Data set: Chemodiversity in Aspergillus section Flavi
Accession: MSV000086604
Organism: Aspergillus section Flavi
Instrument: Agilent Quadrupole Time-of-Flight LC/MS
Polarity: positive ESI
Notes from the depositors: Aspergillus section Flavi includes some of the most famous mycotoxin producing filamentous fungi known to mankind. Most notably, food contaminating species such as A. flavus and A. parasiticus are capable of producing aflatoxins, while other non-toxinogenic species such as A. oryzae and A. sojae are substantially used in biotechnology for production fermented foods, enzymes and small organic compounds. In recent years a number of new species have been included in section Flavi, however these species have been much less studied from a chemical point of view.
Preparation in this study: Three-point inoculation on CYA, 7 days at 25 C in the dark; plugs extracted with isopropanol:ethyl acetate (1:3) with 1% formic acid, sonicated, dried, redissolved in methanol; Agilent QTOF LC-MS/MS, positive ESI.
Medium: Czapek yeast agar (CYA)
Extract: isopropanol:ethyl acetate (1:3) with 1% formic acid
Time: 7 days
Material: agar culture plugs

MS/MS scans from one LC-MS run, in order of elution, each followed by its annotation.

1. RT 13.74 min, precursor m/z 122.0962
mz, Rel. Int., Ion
41.038, 0.42, C3H5+ loss of C5H7N
42.033, 0.17, C2H4N+ loss of C6H8
53.038, 0.52, C4H5+ loss of C4H7N
65.038, 0.19, C5H5+ loss of C3H7N
66.046, 0.25, 
67.053, 0.14, C5H7+ loss of C3H5N
77.038, 1.00, C6H5+ loss of C2H7N
79.054, 0.40, C6H7+ loss of C2H5N
106.065, 0.52, C7H8N+ loss of CH4
107.072, 0.38, C7H9N+•
-> Composition C8H12N+; not identified further. Class: Pyridines and derivatives.

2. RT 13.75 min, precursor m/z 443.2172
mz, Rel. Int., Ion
182.081, 0.38, C9H12NO3+
184.073, 0.13, C9H12O4+•
231.139, 0.05, 
337.155, 0.09, C20H21N2O3+ loss of C4H10O3
365.150, 0.30, C21H21N2O4+ loss of C3H10O2
383.161, 1.00, C21H23N2O5+ loss of C3H8O
425.207, 0.33, C24H29N2O5+ loss of H2O
425.307, 0.05, 
425.337, 0.05, 
443.217, 0.23, precursor
-> Composition C24H31N2O6+; not identified further.

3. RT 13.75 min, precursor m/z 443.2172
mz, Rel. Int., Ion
182.081, 1.00, C9H12NO3+
184.076, 0.27, C12H10NO+
227.119, 0.05, 
238.908, 0.06, 
337.155, 0.06, C20H21N2O3+ loss of C4H10O3
365.150, 0.14, C21H21N2O4+ loss of C3H10O2
383.161, 0.53, C21H23N2O5+ loss of C3H8O
383.329, 0.06, 
384.163, 0.06, 
425.209, 0.06, 
-> Composition C24H31N2O6+; not identified further.

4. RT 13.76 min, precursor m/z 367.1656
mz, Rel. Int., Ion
121.027, 0.14, 
121.102, 0.14, C9H13+
160.076, 1.00, C10H10NO+
161.080, 0.20, 
162.090, 0.11, C10H12NO+
184.076, 0.13, C12H10NO+ loss of C9H13NO3
200.107, 0.13, C13H14NO+ loss of C8H9NO3
227.083, 0.14, 
279.148, 0.17, C18H19N2O+ loss of C3H4O3
292.098, 0.15, 
-> Ion C21H23N2O4+, likely [M+H]+ of C21H22N2O4; structure open.

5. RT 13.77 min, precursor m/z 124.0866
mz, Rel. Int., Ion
42.033, 1.00, C2H4N+ loss of C4H6N2
66.034, 0.08, C4H4N+ loss of C2H6N2
83.060, 0.62, C4H7N2+ loss of C2H3N
107.060, 0.09, C6H7N2+ loss of NH3
124.086, 0.69, precursor
-> Composition C6H10N3+; not identified further.

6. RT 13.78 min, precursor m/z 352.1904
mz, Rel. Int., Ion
81.070, 0.06, C6H9+
216.065, 0.80, C12H10NO3+ loss of C10H16
230.078, 0.16, 
256.101, 0.05, 
258.112, 0.07, C15H16NO3+ loss of C7H10
270.112, 0.14, C16H16NO3+ loss of C6H10
278.116, 0.05, C18H16NO2+ loss of C4H10O
334.177, 0.07, 
335.189, 0.08, C22H25NO2+•
352.190, 1.00, precursor
-> Composition C22H26NO3+; not identified further.

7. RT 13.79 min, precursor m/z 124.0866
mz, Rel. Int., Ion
42.033, 1.00, C2H4N+ loss of C4H6N2
66.033, 0.03, 
83.060, 0.61, C4H7N2+ loss of C2H3N
107.059, 0.11, C6H7N2+ loss of NH3
124.087, 0.76, precursor
-> Composition C6H10N3+; not identified further.

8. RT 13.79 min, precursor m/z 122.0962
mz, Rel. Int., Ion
41.038, 0.33, C3H5+ loss of C5H7N
53.038, 0.53, C4H5+ loss of C4H7N
65.038, 0.20, C5H5+ loss of C3H7N
66.046, 0.48, 
77.039, 0.91, C6H5+ loss of C2H7N
79.054, 1.00, C6H7+ loss of C2H5N
80.049, 0.18, C5H6N+ loss of C3H6
92.049, 0.49, C6H6N+ loss of C2H6
106.066, 0.89, 
120.080, 0.28, 
-> Composition C8H12N+; not identified further. Class: Pyridines and derivatives.
